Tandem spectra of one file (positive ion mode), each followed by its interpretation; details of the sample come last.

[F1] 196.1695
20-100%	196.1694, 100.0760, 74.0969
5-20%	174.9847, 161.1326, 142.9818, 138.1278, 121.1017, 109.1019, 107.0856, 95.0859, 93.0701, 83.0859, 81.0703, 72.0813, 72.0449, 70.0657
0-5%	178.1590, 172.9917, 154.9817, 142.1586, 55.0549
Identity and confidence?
The ion is C12H22NO+. RT = 0.7 min

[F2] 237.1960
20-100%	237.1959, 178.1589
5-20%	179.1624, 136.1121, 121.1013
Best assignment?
C14H25N2O+; most likely C14H24N2O as [M+H]+. No structure assigned. RT = 0.8 min.
Candidates for C14H24N2O [M+H]+, with the chance of each: CC(=O)NC1(C)CCC2CC1C(C)=NC2(C)C: 0.11 | something else: 0.89

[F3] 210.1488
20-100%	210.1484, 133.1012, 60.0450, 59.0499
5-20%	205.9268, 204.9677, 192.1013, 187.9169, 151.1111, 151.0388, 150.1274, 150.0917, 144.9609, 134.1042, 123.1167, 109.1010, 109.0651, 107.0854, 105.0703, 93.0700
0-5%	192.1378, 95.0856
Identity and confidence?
The ion is C12H20NO2+. RT = 0.8 min

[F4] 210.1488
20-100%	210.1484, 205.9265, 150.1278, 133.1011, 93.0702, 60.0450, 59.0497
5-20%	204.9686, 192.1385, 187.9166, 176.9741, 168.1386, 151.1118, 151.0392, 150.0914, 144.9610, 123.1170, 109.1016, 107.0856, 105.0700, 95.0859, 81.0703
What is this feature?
The ion is C12H20NO2+. RT = 1.2 min

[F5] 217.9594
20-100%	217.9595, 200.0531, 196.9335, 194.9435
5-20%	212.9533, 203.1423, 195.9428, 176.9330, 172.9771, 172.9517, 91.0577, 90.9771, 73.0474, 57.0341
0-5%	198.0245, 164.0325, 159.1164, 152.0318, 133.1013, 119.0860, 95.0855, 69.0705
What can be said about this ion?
Unassigned. RT = 1.3 min

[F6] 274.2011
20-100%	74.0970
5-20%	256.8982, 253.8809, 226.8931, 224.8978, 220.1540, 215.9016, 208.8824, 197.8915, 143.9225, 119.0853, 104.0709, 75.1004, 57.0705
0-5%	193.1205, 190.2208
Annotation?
The ion is C14H28NO4+. RT = 1.3 min

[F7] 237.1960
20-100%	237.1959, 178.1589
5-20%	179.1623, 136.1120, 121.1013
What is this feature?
C14H25N2O+; most likely C14H24N2O as [M+H]+. No structure assigned. RT = 1.5 min.
Candidates for C14H24N2O [M+H]+, with the chance of each: CC(=O)NC1(C)CCC2CC1C(C)=NC2(C)C: 0.11 | something else: 0.89

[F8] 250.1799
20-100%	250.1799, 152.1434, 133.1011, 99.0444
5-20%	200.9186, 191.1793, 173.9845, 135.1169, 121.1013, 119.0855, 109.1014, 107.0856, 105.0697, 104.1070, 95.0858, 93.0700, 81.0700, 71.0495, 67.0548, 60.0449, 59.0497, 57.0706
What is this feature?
The ion is C15H24NO2+. RT = 1.5 min

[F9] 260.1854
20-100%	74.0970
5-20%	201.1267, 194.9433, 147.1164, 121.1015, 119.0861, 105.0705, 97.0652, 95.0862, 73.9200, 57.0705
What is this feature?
The ion is C13H26NO4+. RT = 2.1 min

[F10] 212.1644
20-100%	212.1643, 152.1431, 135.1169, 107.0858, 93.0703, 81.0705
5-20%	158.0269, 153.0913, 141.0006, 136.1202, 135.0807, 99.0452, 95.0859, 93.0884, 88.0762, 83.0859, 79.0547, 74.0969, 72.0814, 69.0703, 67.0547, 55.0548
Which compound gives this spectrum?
The ion is C12H22NO2+. RT = 2.4 min

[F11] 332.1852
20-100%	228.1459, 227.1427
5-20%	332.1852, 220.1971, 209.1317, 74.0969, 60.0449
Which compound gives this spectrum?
The ion is C19H26NO4+. RT = 2.4 min

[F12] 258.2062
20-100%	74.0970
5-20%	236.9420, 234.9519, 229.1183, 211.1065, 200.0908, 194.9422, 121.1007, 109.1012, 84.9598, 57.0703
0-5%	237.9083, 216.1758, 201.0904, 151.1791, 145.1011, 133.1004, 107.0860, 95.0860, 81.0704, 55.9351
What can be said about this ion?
The ion is C14H28NO3+. RT = 2.4 min

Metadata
Source given for the study: environmental samples
Instrument: Q Exactive HF
Preparation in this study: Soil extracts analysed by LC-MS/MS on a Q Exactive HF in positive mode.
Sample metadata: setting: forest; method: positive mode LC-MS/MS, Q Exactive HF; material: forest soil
Title: Tuebingen Forest Soil Meta-Metabolome
Repository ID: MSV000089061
